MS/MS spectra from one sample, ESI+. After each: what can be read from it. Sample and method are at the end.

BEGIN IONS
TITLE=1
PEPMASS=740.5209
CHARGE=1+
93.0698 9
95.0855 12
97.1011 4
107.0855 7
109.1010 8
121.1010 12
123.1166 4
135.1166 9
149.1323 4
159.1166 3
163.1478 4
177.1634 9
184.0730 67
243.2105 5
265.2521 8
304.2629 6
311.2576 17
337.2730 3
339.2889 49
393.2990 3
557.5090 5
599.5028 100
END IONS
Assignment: The ion is C41H75NO8P+. Likely class: Glycerophospholipids. Confidence 1.00. Retention time: 3238 s.
Assigned peaks: 599.5028 = C39H67O4+ (C2H8NO4P lost); 339.2889 = C21H39O3+; 311.2576 = C19H35O3+; 304.2629 = C20H34NO+; 265.2521 = C18H33O+; 243.2105 = C18H27+; 184.0730 = C5H15NO4P+; 177.1634 = C13H21+; 149.1323 = C11H17+; 135.1166 = C10H15+; 123.1166 = C9H15+; 121.1010 = C9H13+; 109.1010 = C8H13+; 107.0855 = C8H11+; 95.0855 = C7H11+; 93.0698 = C7H9+

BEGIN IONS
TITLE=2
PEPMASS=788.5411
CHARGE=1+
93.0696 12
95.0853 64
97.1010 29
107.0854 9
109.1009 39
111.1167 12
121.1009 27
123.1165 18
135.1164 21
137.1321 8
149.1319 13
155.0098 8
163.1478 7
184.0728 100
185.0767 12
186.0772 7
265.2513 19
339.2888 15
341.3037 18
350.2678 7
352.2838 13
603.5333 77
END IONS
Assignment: Lipid: PS 36:2 (C42H78NO10P, [M+H]+). Retention time: 3243 s.
Assigned peaks: 603.5333 = C39H71O4+ (C3H8NO6P lost); 352.2838 = C21H38NO3+; 350.2678 = C21H36NO3+; 341.3037 = C21H41O3+; 339.2888 = C21H39O3+; 265.2513 = C18H33O+; 163.1478 = C12H19+; 155.0098 = C3H8O5P+; 149.1319 = C11H17+; 137.1321 = C10H17+; 135.1164 = C10H15+; 123.1165 = C9H15+; 121.1009 = C9H13+; 111.1167 = C8H15+; 109.1009 = C8H13+; 107.0854 = C8H11+; 97.1010 = C7H13+; 95.0853 = C7H11+; 93.0696 = C7H9+

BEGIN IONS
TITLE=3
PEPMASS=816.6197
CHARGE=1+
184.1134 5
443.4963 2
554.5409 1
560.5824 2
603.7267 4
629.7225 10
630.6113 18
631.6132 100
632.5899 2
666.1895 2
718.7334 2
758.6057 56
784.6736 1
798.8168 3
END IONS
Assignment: No annotation. Retention time: 3249 s.

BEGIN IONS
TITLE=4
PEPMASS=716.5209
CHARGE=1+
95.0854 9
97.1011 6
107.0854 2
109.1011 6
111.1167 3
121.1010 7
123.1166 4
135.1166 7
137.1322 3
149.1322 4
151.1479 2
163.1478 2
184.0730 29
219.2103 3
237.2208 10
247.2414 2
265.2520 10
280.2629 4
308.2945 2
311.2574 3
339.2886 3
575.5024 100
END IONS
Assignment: The ion is C39H75NO8P+. Confidence 1.00. Retention time: 3251 s.
Assigned peaks: 575.5024 = C37H67O4+ (C2H8NO4P lost); 280.2629 = C18H34NO+; 265.2520 = C18H33O+; 237.2208 = C16H29O+; 184.0730 = C5H15NO4P+; 149.1322 = C11H17+; 135.1166 = C10H15+; 123.1166 = C9H15+; 121.1010 = C9H13+; 109.1011 = C8H13+; 97.1011 = C7H13+; 95.0854 = C7H11+

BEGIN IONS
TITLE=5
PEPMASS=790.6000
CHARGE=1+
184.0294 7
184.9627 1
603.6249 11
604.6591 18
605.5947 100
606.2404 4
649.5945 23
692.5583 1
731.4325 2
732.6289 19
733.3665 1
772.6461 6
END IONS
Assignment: No annotation. Retention time: 3256 s.

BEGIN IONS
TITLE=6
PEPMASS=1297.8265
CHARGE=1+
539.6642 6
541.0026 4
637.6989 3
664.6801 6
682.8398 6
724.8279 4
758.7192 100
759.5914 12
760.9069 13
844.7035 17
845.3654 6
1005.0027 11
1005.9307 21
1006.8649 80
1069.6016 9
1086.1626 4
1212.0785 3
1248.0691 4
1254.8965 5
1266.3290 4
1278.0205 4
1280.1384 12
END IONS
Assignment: Not annotated. Retention time: 3259 s.

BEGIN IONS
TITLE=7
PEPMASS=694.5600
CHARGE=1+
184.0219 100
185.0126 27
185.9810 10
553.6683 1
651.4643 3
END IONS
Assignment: No confident match or formula. Retention time: 3281 s.

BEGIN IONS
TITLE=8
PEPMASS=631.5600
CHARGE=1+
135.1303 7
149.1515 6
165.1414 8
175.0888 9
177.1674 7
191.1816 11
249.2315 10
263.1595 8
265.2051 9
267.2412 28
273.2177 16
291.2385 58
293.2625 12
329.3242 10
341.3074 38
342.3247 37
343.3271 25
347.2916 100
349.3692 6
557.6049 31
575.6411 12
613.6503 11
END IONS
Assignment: No annotation. Retention time: 3284 s.

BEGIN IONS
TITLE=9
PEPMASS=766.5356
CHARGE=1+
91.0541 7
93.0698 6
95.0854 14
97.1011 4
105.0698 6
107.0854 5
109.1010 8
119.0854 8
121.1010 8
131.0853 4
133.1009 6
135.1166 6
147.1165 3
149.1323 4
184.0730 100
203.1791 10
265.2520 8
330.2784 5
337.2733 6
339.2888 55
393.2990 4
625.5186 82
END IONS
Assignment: The ion is C43H77NO8P+. Likely class: Glycerophospholipids. Confidence 0.99. Retention time: 3301 s.
Assigned peaks: 625.5186 = C41H69O4+ (C2H8NO4P lost); 393.2990 = C24H41O4+; 339.2888 = C21H39O3+; 337.2733 = C21H37O3+; 330.2784 = C22H36NO+; 265.2520 = C18H33O+; 203.1791 = C15H23+; 184.0730 = C5H15NO4P+; 135.1166 = C10H15+; 133.1009 = C10H13+; 121.1010 = C9H13+; 119.0854 = C9H11+; 109.1010 = C8H13+; 107.0854 = C8H11+; 105.0698 = C8H9+; 97.1011 = C7H13+; 95.0854 = C7H11+; 93.0698 = C7H9+; 91.0541 = C7H7+

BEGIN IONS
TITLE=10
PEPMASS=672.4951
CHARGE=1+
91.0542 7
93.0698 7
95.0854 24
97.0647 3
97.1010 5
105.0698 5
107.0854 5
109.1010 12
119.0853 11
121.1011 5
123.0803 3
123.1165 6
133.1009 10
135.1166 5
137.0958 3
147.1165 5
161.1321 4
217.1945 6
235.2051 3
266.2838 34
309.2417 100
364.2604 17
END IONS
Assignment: Ion C37H71NO7P+, likely [M+H]+ of C37H70NO7P; structure open. Confidence 0.99. Retention time: 3302 s.
Assigned peaks: 364.2604 = C18H39NO4P+; 309.2417 = C19H33O3+; 266.2838 = C18H36N+; 217.1945 = C16H25+; 147.1165 = C11H15+; 135.1166 = C10H15+; 133.1009 = C10H13+; 123.1165 = C9H15+; 121.1011 = C9H13+; 119.0853 = C9H11+; 109.1010 = C8H13+; 107.0854 = C8H11+; 105.0698 = C8H9+; 97.1010 = C7H13+; 95.0854 = C7H11+; 93.0698 = C7H9+; 91.0542 = C7H7+

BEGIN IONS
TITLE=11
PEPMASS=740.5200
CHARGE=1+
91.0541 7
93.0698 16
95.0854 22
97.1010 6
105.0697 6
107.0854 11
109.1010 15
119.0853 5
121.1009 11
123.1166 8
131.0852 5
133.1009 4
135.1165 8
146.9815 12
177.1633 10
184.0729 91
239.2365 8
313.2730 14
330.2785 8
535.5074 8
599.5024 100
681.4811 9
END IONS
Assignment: The ion is C41H75NO8P+. Confidence 1.00. Retention time: 3313 s.
Assigned peaks: 599.5024 = C39H67O4+ (C2H8NO4P lost); 535.5074 = C35H67O3+; 330.2785 = C22H36NO+; 313.2730 = C19H37O3+; 239.2365 = C16H31O+; 184.0729 = C5H15NO4P+; 177.1633 = C13H21+; 135.1165 = C10H15+; 133.1009 = C10H13+; 131.0852 = C10H11+; 123.1166 = C9H15+; 121.1009 = C9H13+; 119.0853 = C9H11+; 109.1010 = C8H13+; 107.0854 = C8H11+; 105.0697 = C8H9+; 97.1010 = C7H13+; 95.0854 = C7H11+; 93.0698 = C7H9+; 91.0541 = C7H7+

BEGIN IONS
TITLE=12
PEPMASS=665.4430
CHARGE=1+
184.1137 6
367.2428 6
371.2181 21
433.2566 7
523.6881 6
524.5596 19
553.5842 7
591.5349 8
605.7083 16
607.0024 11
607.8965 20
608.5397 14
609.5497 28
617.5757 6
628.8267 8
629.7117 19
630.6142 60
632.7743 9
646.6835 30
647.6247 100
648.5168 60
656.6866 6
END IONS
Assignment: Not annotated. Retention time: 3319 s.

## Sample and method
Sample origin: Homo sapiens
MS platform: LTQ Orbitrap Velos
Preparation in this study: MPLEx chloroform/methanol extraction; lipid (organic) phase analysed by LC-MS/MS on LTQ Orbitrap Velos, positive mode, HSS T3 column.
Study design: Primary human airway epithelial cells were infected with icMERS-CoV or mock-infected and collected over a time course (0 to 48 h) for lipidomics. The design allows comparison of infected versus mock cells at matched time points.
Material: primary human airway epithelial cells
Time: 0 h
Method: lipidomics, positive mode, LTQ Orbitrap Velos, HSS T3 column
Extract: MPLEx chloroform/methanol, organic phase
Treatment: icMERS-CoV infection
Dataset: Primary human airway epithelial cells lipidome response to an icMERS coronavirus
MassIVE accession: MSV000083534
